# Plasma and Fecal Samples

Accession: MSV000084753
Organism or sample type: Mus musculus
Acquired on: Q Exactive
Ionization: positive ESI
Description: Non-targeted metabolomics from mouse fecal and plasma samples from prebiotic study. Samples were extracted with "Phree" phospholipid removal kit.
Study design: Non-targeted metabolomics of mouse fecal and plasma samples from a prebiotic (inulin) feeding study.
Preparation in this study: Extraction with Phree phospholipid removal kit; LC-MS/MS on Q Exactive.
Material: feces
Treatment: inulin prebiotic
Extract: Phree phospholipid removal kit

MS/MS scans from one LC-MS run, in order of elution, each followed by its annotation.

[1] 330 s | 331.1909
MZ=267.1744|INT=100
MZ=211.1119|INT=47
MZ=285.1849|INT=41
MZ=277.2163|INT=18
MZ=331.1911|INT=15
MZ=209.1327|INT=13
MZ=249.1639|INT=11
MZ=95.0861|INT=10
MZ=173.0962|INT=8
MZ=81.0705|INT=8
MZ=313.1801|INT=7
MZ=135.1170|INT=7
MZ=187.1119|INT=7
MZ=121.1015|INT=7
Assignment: Composition C20H27O4+; not identified further.
Annotated peaks: m/z 81.0705 C6H9+ | m/z 95.0861 C7H11+ | m/z 121.1015 C9H13+ | m/z 135.1170 C10H15+ | m/z 173.0962 C12H13O+ | m/z 187.1119 C13H15O+ | m/z 209.1327 C16H17+ | m/z 211.1119 C15H15O+ | m/z 249.1639 C19H21+ | m/z 267.1744 C19H23O+ | m/z 285.1849 C19H25O2+ | m/z 313.1801 C20H25O3+ | m/z 331.1911 precursor

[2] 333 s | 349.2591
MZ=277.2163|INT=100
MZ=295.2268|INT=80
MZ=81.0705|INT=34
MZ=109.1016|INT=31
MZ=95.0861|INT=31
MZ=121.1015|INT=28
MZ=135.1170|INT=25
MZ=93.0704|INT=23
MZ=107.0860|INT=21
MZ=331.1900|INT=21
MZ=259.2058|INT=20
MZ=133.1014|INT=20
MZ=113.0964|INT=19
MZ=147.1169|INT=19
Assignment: Likely formula C18H36O6 ([M+H]+, ion C18H37O6+).
Annotated peaks: m/z 81.0705 C6H9+ | m/z 93.0704 C7H9+ | m/z 95.0861 C7H11+ | m/z 107.0860 C8H11+ | m/z 109.1016 C8H13+ | m/z 113.0964 C7H13O+ | m/z 121.1015 C9H13+ | m/z 133.1014 C10H13+ | m/z 135.1170 C10H15+ | m/z 147.1169 C11H15+ | m/z 259.2058 C18H27O+ | m/z 277.2163 C18H29O2+ | m/z 295.2268 C18H31O3+
Ranked candidates for C18H36O6 [M+H]+: 0.11 9,10,12,13-Tetrahydroxyoctadecanoic acid, CCCCCC(O)C(O)CC(O)C(O)CCCCCCCC(=O)O | 0.04 Tetrasclerol E, CCCC(O)C(O)CCC(O)C(O)CCCCCCCCC(=O)O | 0.85 not listed

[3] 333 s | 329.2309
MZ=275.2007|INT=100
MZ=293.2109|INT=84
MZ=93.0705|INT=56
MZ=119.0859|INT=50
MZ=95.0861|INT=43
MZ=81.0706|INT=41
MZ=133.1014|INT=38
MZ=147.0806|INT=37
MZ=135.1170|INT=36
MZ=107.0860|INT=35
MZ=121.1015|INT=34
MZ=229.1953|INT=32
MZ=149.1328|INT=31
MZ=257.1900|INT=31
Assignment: Composition C18H33O5+; not identified further.
Annotated peaks: m/z 81.0706 C6H9+ | m/z 93.0705 C7H9+ | m/z 95.0861 C7H11+ | m/z 107.0860 C8H11+ | m/z 119.0859 C9H11+ | m/z 121.1015 C9H13+ | m/z 133.1014 C10H13+ | m/z 135.1170 C10H15+ | m/z 147.0806 C10H11O+ | m/z 149.1328 C11H17+ | m/z 229.1953 C17H25+ | m/z 257.1900 C18H25O+ | m/z 275.2007 C18H27O2+ | m/z 293.2109 C18H29O3+

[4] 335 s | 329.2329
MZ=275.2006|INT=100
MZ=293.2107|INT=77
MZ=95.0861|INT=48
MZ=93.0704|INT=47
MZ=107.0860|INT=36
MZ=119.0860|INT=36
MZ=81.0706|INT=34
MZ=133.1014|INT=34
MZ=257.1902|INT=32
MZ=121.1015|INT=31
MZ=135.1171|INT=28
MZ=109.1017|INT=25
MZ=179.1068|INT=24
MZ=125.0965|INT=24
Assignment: Composition C18H33O5+; not identified further.
Annotated peaks: m/z 81.0706 C6H9+ | m/z 93.0704 C7H9+ | m/z 95.0861 C7H11+ | m/z 107.0860 C8H11+ | m/z 109.1017 C8H13+ | m/z 119.0860 C9H11+ | m/z 121.1015 C9H13+ | m/z 125.0965 C8H13O+ | m/z 133.1014 C10H13+ | m/z 135.1171 C10H15+ | m/z 179.1068 C11H15O2+ | m/z 257.1902 C18H25O+ | m/z 275.2006 C18H27O2+ | m/z 293.2107 C18H29O3+

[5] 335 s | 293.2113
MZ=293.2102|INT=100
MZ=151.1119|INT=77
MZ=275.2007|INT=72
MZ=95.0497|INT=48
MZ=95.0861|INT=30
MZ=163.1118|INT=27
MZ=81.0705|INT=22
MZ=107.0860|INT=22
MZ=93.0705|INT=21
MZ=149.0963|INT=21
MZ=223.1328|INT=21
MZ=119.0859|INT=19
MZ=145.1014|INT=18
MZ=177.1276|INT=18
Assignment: Composition C18H29O3+; not identified further.
Annotated peaks: m/z 81.0705 C6H9+ | m/z 93.0705 C7H9+ | m/z 95.0497 C6H7O+ | m/z 95.0861 C7H11+ | m/z 107.0860 C8H11+ | m/z 119.0859 C9H11+ | m/z 145.1014 C11H13+ | m/z 149.0963 C10H13O+ | m/z 151.1119 C10H15O+ | m/z 163.1118 C11H15O+ | m/z 177.1276 C12H17O+ | m/z 223.1328 C13H19O3+ | m/z 275.2007 C18H27O2+ | m/z 293.2102 precursor

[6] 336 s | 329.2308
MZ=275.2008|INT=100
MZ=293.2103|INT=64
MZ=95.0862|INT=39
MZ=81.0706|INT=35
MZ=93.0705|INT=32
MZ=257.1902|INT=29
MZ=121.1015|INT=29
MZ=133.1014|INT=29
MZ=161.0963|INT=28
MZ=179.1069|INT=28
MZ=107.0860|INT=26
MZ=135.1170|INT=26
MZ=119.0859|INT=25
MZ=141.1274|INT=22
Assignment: Composition C18H33O5+; not identified further.
Annotated peaks: m/z 81.0706 C6H9+ | m/z 93.0705 C7H9+ | m/z 95.0862 C7H11+ | m/z 107.0860 C8H11+ | m/z 119.0859 C9H11+ | m/z 121.1015 C9H13+ | m/z 133.1014 C10H13+ | m/z 135.1170 C10H15+ | m/z 141.1274 C9H17O+ | m/z 161.0963 C11H13O+ | m/z 179.1069 C11H15O2+ | m/z 257.1902 C18H25O+ | m/z 275.2008 C18H27O2+ | m/z 293.2103 C18H29O3+

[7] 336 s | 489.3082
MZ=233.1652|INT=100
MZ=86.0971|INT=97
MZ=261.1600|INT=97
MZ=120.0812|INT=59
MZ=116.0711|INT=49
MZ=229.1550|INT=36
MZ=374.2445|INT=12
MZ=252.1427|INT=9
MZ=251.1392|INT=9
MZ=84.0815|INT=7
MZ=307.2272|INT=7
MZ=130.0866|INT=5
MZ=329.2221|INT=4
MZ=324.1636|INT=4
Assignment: Likely formula C26H40N4O5 ([M+H]+, ion C26H41N4O5+). Likely class: Polypeptides.
Annotated peaks: m/z 84.0815 C5H10N+ | m/z 86.0971 C5H12N+ | m/z 116.0711 C5H10NO2+ | m/z 120.0812 C8H10N+ | m/z 130.0866 C6H12NO2+ | m/z 229.1550 C11H21N2O3+ | m/z 233.1652 C14H21N2O+ | m/z 251.1392 C13H19N2O3+ | m/z 261.1600 C15H21N2O2+ | m/z 307.2272 C19H31O3+ | m/z 374.2445 C21H32N3O3+
Ranked candidates for C26H40N4O5 [M+H]+: 0.09 CCC(C)C(N)C(=O)NC(Cc1ccccc1)C(=O)NC(C(=O)N1CCCC1C(=O)O)C(C)CC (in silico) | 0.03 CCC(C)C(N)C(=O)NC(Cc1ccccc1)C(=O)NC(CC(C)C)C(=O)N1CCCC1C(=O)O (in silico) | 0.03 CCC(C)C(NC(=O)C(Cc1ccccc1)NC(=O)C(N)CC(C)C)C(=O)N1CCCC1C(=O)O (in silico) | 0.85 not listed

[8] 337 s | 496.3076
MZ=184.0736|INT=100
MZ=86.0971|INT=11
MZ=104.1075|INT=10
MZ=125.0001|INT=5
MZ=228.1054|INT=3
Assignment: [M+H]+ of PC 15:0, C23H46NO8P.
Annotated peaks: m/z 86.0971 C5H12N+ | m/z 104.1075 C5H14NO+ | m/z 125.0001 C2H6O4P+ | m/z 184.0736 C5H15NO4P+

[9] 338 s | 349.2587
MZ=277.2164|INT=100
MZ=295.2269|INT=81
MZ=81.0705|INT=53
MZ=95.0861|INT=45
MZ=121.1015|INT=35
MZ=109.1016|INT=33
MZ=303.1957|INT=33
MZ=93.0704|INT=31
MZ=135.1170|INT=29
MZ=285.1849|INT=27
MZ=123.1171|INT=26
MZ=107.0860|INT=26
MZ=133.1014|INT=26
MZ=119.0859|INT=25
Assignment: Likely formula C18H36O6 ([M+H]+, ion C18H37O6+).
Annotated peaks: m/z 81.0705 C6H9+ | m/z 93.0704 C7H9+ | m/z 95.0861 C7H11+ | m/z 107.0860 C8H11+ | m/z 109.1016 C8H13+ | m/z 119.0859 C9H11+ | m/z 121.1015 C9H13+ | m/z 123.1171 C9H15+ | m/z 133.1014 C10H13+ | m/z 135.1170 C10H15+ | m/z 277.2164 C18H29O2+ | m/z 295.2269 C18H31O3+
Ranked candidates for C18H36O6 [M+H]+: 0.23 9,10,12,13-Tetrahydroxyoctadecanoic acid, CCCCCC(O)C(O)CC(O)C(O)CCCCCCCC(=O)O | 0.04 Tetrasclerol E, CCCC(O)C(O)CCC(O)C(O)CCCCCCCCC(=O)O | 0.73 not listed

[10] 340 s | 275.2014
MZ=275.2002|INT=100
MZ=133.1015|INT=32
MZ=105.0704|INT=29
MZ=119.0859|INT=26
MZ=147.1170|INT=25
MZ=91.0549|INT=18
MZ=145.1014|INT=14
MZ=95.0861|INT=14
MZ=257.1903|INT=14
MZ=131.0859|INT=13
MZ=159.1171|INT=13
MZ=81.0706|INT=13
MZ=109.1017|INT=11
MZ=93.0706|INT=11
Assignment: Composition C18H27O2+; not identified further. Possibly formed in the source.
Annotated peaks: m/z 81.0706 C6H9+ | m/z 91.0549 C7H7+ | m/z 93.0706 C7H9+ | m/z 95.0861 C7H11+ | m/z 105.0704 C8H9+ | m/z 109.1017 C8H13+ | m/z 119.0859 C9H11+ | m/z 131.0859 C10H11+ | m/z 133.1015 C10H13+ | m/z 145.1014 C11H13+ | m/z 147.1170 C11H15+ | m/z 159.1171 C12H15+ | m/z 257.1903 C18H25O+ | m/z 275.2002 precursor

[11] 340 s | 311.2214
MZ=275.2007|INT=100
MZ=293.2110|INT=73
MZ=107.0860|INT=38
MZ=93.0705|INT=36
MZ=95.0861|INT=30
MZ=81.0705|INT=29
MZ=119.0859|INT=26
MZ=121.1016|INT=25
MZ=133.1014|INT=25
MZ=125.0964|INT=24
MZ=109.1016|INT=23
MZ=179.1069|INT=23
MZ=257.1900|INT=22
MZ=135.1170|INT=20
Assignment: Composition C18H31O4+; not identified further.
Annotated peaks: m/z 81.0705 C6H9+ | m/z 93.0705 C7H9+ | m/z 95.0861 C7H11+ | m/z 107.0860 C8H11+ | m/z 109.1016 C8H13+ | m/z 119.0859 C9H11+ | m/z 121.1016 C9H13+ | m/z 125.0964 C8H13O+ | m/z 133.1014 C10H13+ | m/z 135.1170 C10H15+ | m/z 179.1069 C11H15O2+ | m/z 257.1900 C18H25O+ | m/z 275.2007 C18H27O2+ | m/z 293.2110 C18H29O3+

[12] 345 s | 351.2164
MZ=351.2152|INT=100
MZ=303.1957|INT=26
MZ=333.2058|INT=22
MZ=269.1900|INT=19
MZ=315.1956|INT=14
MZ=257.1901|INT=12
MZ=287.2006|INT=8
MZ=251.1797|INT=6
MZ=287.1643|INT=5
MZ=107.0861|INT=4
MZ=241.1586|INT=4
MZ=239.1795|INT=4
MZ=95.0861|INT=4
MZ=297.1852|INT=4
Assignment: Formula only (level 4): ion C20H31O5+; adduct uncertain.
Annotated peaks: m/z 95.0861 C7H11+ | m/z 107.0861 C8H11+ | m/z 239.1795 C18H23+ | m/z 241.1586 C17H21O+ | m/z 251.1797 C19H23+ | m/z 257.1901 C18H25O+ | m/z 269.1900 C19H25O+ | m/z 287.1643 C18H23O3+ | m/z 287.2006 C19H27O2+ | m/z 297.1852 C20H25O2+ | m/z 303.1957 C19H27O3+ | m/z 315.1956 C20H27O3+ | m/z 333.2058 C20H29O4+ | m/z 351.2152 precursor

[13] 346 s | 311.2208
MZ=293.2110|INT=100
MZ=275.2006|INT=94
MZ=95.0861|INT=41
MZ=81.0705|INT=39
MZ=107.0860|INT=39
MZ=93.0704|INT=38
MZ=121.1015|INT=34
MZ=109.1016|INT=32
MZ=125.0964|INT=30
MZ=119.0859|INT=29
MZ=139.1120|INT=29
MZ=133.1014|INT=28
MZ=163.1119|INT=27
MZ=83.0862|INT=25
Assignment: Composition C18H31O4+; not identified further.
Annotated peaks: m/z 81.0705 C6H9+ | m/z 83.0862 C6H11+ | m/z 93.0704 C7H9+ | m/z 95.0861 C7H11+ | m/z 107.0860 C8H11+ | m/z 109.1016 C8H13+ | m/z 119.0859 C9H11+ | m/z 121.1015 C9H13+ | m/z 125.0964 C8H13O+ | m/z 133.1014 C10H13+ | m/z 139.1120 C9H15O+ | m/z 163.1119 C11H15O+ | m/z 275.2006 C18H27O2+ | m/z 293.2110 C18H29O3+

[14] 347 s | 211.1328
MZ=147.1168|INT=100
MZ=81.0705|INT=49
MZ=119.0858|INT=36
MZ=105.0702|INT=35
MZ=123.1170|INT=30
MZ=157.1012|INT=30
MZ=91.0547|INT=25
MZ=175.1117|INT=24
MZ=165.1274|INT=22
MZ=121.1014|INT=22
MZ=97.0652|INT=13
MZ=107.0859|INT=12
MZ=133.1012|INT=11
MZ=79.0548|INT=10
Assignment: Composition C12H19O3+; not identified further.
Annotated peaks: m/z 79.0548 C6H7+ | m/z 81.0705 C6H9+ | m/z 91.0547 C7H7+ | m/z 97.0652 C6H9O+ | m/z 105.0702 C8H9+ | m/z 107.0859 C8H11+ | m/z 119.0858 C9H11+ | m/z 121.1014 C9H13+ | m/z 123.1170 C9H15+ | m/z 133.1012 C10H13+ | m/z 147.1168 C11H15+ | m/z 157.1012 C12H13+ | m/z 165.1274 C11H17O+ | m/z 175.1117 C12H15O+

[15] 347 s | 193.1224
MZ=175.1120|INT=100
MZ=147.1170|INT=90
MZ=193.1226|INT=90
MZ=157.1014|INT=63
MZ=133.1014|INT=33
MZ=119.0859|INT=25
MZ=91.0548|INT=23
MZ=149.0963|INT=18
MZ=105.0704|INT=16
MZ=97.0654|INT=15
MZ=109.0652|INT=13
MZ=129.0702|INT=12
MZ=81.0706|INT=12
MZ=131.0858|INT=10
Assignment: Composition C12H17O2+; not identified further. Possibly formed in the source.
Annotated peaks: m/z 81.0706 C6H9+ | m/z 91.0548 C7H7+ | m/z 97.0654 C6H9O+ | m/z 105.0704 C8H9+ | m/z 109.0652 C7H9O+ | m/z 119.0859 C9H11+ | m/z 129.0702 C10H9+ | m/z 131.0858 C10H11+ | m/z 133.1014 C10H13+ | m/z 147.1170 C11H15+ | m/z 149.0963 C10H13O+ | m/z 157.1014 C12H13+ | m/z 175.1120 C12H15O+ | m/z 193.1226 precursor

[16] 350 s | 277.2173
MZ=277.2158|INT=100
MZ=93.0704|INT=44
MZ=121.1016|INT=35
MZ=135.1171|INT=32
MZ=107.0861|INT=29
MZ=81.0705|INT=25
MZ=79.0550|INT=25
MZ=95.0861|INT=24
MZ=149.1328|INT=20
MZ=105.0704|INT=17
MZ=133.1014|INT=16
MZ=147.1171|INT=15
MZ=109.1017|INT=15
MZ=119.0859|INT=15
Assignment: Composition C18H29O2+; not identified further.
Annotated peaks: m/z 79.0550 C6H7+ | m/z 81.0705 C6H9+ | m/z 93.0704 C7H9+ | m/z 95.0861 C7H11+ | m/z 105.0704 C8H9+ | m/z 107.0861 C8H11+ | m/z 109.1017 C8H13+ | m/z 119.0859 C9H11+ | m/z 121.1016 C9H13+ | m/z 133.1014 C10H13+ | m/z 135.1171 C10H15+ | m/z 147.1171 C11H15+ | m/z 149.1328 C11H17+ | m/z 277.2158 precursor

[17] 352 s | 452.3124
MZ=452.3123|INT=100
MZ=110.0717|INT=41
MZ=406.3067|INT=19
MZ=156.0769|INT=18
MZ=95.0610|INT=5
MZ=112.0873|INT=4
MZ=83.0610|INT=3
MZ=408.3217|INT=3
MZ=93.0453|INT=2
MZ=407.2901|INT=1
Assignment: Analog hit: FA 14:1 amide of histidine | [M+H]+ | delta +88.0524 | +C4H8O2. (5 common, 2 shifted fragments) That gives C24H41N3O5 ([M+H]+). The scaffold is a hypothesis.
Annotated peaks: m/z 83.0610 C4H7N2+ | m/z 93.0453 C5H5N2+ | m/z 95.0610 C5H7N2+ | m/z 110.0717 C5H8N3+ | m/z 156.0769 C6H10N3O2+ | m/z 406.3067 C23H40N3O3+ | m/z 452.3123 precursor

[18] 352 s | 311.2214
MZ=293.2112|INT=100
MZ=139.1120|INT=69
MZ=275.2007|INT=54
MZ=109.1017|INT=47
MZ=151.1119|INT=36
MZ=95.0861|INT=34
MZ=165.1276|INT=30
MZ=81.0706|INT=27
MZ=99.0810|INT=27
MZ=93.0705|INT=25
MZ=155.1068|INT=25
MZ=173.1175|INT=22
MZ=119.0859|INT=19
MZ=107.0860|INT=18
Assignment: Composition C18H31O4+; not identified further.
Annotated peaks: m/z 81.0706 C6H9+ | m/z 93.0705 C7H9+ | m/z 95.0861 C7H11+ | m/z 99.0810 C6H11O+ | m/z 107.0860 C8H11+ | m/z 109.1017 C8H13+ | m/z 119.0859 C9H11+ | m/z 139.1120 C9H15O+ | m/z 151.1119 C10H15O+ | m/z 155.1068 C9H15O2+ | m/z 165.1276 C11H17O+ | m/z 173.1175 C9H17O3+ | m/z 275.2007 C18H27O2+ | m/z 293.2112 C18H29O3+

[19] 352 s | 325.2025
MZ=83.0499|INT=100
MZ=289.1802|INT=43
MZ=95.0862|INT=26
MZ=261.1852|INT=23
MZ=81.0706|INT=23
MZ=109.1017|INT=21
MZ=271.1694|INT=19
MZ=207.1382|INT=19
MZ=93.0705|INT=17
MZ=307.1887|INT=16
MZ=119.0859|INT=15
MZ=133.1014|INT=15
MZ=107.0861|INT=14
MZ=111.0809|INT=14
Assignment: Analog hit: FA 18:2;O3 | [M+H-H2O]+ | delta +13.9793 | +O -H2. (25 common, 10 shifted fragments) Ion formula C18H29O5+. The scaffold is a hypothesis.
Annotated peaks: m/z 81.0706 C6H9+ | m/z 83.0499 C5H7O+ | m/z 93.0705 C7H9+ | m/z 95.0862 C7H11+ | m/z 107.0861 C8H11+ | m/z 109.1017 C8H13+ | m/z 111.0809 C7H11O+ | m/z 119.0859 C9H11+ | m/z 133.1014 C10H13+ | m/z 271.1694 C18H23O2+ | m/z 289.1802 C18H25O3+

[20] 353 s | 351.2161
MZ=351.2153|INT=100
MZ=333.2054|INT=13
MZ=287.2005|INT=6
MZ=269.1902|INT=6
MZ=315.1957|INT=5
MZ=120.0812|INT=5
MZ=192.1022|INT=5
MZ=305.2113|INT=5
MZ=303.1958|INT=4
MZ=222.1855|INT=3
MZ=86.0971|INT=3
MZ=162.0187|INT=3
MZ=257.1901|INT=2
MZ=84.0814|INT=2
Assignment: Level 4: C20H31O5+.
Annotated peaks: m/z 257.1901 C18H25O+ | m/z 269.1902 C19H25O+ | m/z 287.2005 C19H27O2+ | m/z 303.1958 C19H27O3+ | m/z 305.2113 C19H29O3+ | m/z 315.1957 C20H27O3+ | m/z 333.2054 C20H29O4+ | m/z 351.2153 precursor
